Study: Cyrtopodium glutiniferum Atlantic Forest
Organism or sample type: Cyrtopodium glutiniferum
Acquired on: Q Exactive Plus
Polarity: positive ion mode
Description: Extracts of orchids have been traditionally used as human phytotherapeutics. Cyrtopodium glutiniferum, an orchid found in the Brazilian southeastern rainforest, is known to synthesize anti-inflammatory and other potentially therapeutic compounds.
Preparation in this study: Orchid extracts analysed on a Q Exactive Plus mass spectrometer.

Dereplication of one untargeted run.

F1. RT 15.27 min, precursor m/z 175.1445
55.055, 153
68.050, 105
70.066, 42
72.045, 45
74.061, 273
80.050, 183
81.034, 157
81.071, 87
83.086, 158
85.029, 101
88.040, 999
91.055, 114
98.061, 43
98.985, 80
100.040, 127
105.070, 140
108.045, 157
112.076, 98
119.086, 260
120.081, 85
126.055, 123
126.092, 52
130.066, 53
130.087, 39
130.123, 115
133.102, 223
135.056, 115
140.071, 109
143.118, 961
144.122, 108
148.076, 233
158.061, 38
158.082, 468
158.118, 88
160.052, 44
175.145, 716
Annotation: Ion formula C8H19N2O2+; adduct and structure open.
Candidates for C8H18N2O2 [M+H]+, with the chance of each: methyl N-(6-aminohexyl)carbamate, COC(=O)NCCCCCCN, p=0.05; NCCCCCCNC(=O)CO (in silico), p=0.05; none of these, p=0.90

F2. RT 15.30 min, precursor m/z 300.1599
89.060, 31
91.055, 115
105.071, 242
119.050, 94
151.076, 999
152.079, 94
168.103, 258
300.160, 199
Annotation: Main product ions: 168.103 C9H14NO2+, 151.076 C9H11O2+, 105.071 C8H9+, 91.055 C7H7+. C18H22NO3+; most likely C18H21NO3 as [M+H]+. No structure assigned.

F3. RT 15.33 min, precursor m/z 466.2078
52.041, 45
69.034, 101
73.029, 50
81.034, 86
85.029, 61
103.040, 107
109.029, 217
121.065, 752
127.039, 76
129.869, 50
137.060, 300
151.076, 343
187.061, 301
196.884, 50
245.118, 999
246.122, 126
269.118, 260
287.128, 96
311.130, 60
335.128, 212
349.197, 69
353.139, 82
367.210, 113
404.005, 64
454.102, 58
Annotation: Fragment formulas: 245.118 C15H17O3+, 187.061 C8H11O5+, 151.076 C9H11O2+, 137.060 C8H9O2+, 121.065 C8H9O+, 109.029 C6H5O2+. C23H32NO9+; most likely C23H28O9 as [M+NH4]+. No structure assigned.
Candidates for C23H28O9 [M+NH4]+, with the chance of each: COc1cc(CCc2cccc(O)c2)cc(OC2OC(COC(C)=O)C(O)C(O)C2O)c1 (in silico), p=0.13; none of these, p=0.87

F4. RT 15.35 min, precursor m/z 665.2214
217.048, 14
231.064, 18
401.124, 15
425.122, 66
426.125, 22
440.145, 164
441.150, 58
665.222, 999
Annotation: Assigned ions: 425.122 C21H22NaO8+, 401.124 C19H22NaO8+, 231.064 C11H12NaO4+, 217.048 C10H10NaO4+. C33H38NaO13+; most likely C33H38O13 as [M+Na]+. No structure assigned.
Candidates for C33H38O13 [M+Na]+, with the chance of each: HDPP-syringaresinol, COc1cc(C(=O)C(CO)Oc2c(OC)cc(C3OCC4C(c5cc(OC)c(O)c(OC)c5)OCC34)cc2OC)cc(OC)c1O (in silico), p=0.23; none of these, p=0.77

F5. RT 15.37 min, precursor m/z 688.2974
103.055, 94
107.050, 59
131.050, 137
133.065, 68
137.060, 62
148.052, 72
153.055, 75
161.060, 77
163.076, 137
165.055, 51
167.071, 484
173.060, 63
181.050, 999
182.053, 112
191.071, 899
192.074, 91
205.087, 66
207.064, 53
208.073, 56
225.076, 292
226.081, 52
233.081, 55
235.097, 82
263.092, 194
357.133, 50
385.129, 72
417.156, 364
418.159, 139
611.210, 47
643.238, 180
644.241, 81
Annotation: C35H46NO13+; most likely C35H42O13 as [M+NH4]+. No structure assigned. Class: Furanoid lignans.

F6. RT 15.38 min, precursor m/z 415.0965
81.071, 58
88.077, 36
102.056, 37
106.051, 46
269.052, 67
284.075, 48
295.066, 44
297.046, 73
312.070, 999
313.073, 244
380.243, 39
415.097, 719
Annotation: Fragment formulas: 312.070 C17H14NO3S+, 81.071 C6H9+. Ion C20H19N2O6S+; neutral C20H18N2O6S, RDBE 13; structure open.

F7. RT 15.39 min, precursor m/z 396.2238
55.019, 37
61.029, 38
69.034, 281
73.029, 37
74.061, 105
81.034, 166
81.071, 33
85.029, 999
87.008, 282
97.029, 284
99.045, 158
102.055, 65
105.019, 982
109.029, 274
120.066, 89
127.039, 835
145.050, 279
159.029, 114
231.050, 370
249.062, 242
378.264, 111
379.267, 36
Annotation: C17H34NO9+; most likely C17H30O9 as [M+NH4]+. No structure assigned. Class: Fatty Acyls.
Candidates for C17H30O9 [M+NH4]+, with the chance of each: CCCCCCCCOC1OC(COC(=O)CC(=O)O)C(O)C(O)C1O (in silico), p=0.17; none of these, p=0.83

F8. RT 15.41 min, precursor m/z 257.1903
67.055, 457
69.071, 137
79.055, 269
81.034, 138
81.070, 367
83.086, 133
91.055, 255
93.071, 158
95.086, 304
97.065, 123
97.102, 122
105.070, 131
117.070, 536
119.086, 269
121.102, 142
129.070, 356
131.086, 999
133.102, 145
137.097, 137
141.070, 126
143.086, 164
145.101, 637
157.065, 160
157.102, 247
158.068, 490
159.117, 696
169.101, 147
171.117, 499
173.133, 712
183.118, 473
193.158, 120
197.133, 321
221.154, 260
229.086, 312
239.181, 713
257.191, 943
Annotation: Ion formula C18H25O+; adduct and structure open.

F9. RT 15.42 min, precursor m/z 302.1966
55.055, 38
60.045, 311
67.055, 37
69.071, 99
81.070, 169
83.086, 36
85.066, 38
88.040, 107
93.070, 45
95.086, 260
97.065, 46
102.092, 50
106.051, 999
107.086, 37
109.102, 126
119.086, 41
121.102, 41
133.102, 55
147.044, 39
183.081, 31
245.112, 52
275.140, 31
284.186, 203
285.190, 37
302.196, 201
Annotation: C15H28NO5+; most likely C15H27NO5 as [M+H]+. No structure assigned.

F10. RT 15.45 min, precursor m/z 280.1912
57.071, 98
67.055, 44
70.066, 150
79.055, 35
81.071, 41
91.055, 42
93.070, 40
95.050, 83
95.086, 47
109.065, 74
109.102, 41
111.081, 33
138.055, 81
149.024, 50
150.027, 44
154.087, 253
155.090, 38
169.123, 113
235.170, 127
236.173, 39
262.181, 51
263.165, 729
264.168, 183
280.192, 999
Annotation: Ion formula C16H26NO3+; adduct and structure open.

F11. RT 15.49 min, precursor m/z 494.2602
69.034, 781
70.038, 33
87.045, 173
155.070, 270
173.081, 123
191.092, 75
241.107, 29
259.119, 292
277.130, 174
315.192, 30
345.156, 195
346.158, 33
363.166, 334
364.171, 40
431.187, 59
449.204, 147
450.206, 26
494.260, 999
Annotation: Assigned ions: 363.166 C16H27O9+, 69.034 C4H5O+. C22H40NO11+; most likely C22H36O11 as [M+NH4]+. No structure assigned.
Candidates for C22H36O11 [M+NH4]+, with the chance of each: CCOC(=O)CC(C)OC(=O)CC(C)OC(=O)CC(C)OC(=O)CC(C)OC(=O)CC(C)O (in silico), p=0.22; none of these, p=0.78

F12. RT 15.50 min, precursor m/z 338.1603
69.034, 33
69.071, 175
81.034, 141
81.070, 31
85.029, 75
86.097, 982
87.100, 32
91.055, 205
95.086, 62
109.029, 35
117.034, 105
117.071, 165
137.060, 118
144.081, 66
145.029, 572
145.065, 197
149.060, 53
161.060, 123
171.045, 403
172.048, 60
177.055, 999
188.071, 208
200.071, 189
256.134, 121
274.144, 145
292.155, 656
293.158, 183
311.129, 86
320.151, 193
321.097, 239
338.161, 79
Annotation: Fragment formulas: 292.155 C16H22NO4+, 177.055 C10H9O3+, 86.097 C5H12N+. C17H24NO6+; most likely C17H23NO6 as [M+H]+. No structure assigned. Class: Carboxylic acids and derivatives.

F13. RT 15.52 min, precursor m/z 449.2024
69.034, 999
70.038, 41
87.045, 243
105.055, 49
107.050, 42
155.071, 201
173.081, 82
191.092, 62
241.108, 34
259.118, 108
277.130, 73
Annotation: Ion formula C20H33O11+; adduct and structure open.

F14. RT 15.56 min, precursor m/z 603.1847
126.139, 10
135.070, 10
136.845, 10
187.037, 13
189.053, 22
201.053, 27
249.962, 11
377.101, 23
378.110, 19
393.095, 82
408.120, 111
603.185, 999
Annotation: Peaks explained: 377.101 C20H18NaO6+, 201.053 C10H10NaO3+. C31H32NaO11+; most likely C31H32O11 as [M+Na]+. No structure assigned. Class: 2-arylbenzofuran flavonoids.
Candidates for C31H32O11 [M+Na]+, with the chance of each: COc1cc(C(=O)C(CO)Oc2c(OC)cc(C3Oc4c(OC)cc(C=CC=O)cc4C3CO)cc2OC)ccc1O (in silico), p=0.16; none of these, p=0.84

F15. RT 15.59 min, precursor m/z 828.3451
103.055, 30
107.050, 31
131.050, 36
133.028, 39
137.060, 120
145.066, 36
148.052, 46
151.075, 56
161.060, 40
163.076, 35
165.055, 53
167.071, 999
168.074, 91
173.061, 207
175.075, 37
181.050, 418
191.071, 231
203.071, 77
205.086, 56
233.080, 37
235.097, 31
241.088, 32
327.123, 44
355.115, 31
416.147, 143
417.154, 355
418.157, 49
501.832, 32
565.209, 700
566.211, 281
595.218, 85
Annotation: Ion formula C42H54NO16+; adduct and structure open.

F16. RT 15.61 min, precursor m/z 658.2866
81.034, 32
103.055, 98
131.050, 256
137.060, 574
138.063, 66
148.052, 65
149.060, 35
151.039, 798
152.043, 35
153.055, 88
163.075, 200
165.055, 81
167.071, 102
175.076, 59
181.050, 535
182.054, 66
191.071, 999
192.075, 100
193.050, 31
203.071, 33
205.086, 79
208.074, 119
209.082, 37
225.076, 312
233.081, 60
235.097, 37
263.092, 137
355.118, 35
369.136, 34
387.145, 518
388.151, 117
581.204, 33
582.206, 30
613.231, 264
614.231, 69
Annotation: C34H44NO12+; most likely C34H40O12 as [M+NH4]+. No structure assigned.

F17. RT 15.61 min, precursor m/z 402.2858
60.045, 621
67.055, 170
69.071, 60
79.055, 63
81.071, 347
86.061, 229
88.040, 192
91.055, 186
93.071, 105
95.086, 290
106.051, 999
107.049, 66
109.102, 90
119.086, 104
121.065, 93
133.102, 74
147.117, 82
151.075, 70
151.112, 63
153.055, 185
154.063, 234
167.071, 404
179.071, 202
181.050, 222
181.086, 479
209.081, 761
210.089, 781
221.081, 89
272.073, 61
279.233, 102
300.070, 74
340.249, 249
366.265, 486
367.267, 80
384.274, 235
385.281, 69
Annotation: Fragment formulas: 209.081 C11H13O4+, 106.051 C3H8NO3+. C21H40NO6+; most likely C21H39NO6 as [M+H]+. No structure assigned.

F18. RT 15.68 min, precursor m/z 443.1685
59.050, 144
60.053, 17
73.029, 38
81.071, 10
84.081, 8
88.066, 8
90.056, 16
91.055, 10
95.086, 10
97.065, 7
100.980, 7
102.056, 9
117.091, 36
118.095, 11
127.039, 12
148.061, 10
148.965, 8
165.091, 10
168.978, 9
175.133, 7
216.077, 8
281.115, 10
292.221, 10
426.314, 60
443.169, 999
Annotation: C22H28NaO8+; most likely C22H28O8 as [M+Na]+. No structure assigned. Another ion of the same compound would help confirm this.
